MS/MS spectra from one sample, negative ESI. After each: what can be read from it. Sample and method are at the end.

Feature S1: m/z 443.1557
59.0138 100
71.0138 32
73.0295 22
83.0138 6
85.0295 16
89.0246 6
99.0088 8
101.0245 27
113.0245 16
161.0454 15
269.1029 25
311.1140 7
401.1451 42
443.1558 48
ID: Ion C20H27O11-, likely [M-H]- of C20H28O11; structure open. Class: Organooxygen compounds. Collision energy 27.5.

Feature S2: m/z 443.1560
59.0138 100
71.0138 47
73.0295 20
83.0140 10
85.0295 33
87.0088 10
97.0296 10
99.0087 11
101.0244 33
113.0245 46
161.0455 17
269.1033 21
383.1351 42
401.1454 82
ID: The ion is C20H27O11-. Class: Organooxygen compounds. Collision energy 27.5.

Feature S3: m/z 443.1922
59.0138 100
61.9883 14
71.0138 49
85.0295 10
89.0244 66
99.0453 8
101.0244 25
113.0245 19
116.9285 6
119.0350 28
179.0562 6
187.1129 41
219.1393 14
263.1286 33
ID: The ion is C21H31O10-. Collision energy 27.5.

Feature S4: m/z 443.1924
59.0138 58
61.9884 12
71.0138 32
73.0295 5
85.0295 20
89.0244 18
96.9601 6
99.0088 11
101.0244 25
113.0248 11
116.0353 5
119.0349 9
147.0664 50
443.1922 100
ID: The ion is C21H31O10-. Class: Prenol lipids. Collision energy 27.5.

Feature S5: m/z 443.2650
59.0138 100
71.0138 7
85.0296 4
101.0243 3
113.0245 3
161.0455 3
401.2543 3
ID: The ion is C23H39O8-. Collision energy 27.5.

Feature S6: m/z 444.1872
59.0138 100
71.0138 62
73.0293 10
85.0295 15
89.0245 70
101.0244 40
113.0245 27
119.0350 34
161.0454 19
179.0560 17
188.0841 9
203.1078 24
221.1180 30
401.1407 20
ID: The ion is C20H30NO10-. Collision energy 27.5.

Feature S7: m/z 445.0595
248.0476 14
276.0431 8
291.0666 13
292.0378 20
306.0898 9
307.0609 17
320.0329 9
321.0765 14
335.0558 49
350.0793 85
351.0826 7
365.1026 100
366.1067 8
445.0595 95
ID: Ion C21H17O9S-, likely [M-H]- of C21H18O9S; structure open. Collision energy 27.5.
Ranked candidates for C21H18O9S [M-H]-: COc1cc2cc3c(c(-c4ccc(OS(=O)(=O)O)c(OC)c4)c2cc1OC)C(=O)OC3 (in silico) (5%); COc1cc2cc3c(c(-c4ccc(OC)c(OS(=O)(=O)O)c4)c2cc1OC)C(=O)OC3 (in silico) (4%); COc1ccc(-c2c3c(cc4cc(OC)c(OS(=O)(=O)O)cc24)COC3=O)cc1OC (in silico) (3%); other (88%)

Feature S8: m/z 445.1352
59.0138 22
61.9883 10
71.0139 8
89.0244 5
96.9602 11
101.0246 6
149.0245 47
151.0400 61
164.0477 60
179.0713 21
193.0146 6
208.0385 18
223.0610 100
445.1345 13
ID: Ion C19H25O12-, likely [M+CH3COO]- of C17H22O10; structure open. Collision energy 27.5.
Ranked candidates for C17H22O10 [M+CH3COO]-: Sinapic acid O-glucoside, COc1cc(C=CC(=O)O)cc(OC)c1OC1OC(CO)C(O)C(O)C1O (13%); other (87%)

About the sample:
Species named by the depositors: Rostellularia procumbens
Instrument: Q Exactive
Dataset: Reference metabolome of Rostellularia procumbens, several tissues, redundant spectra removed
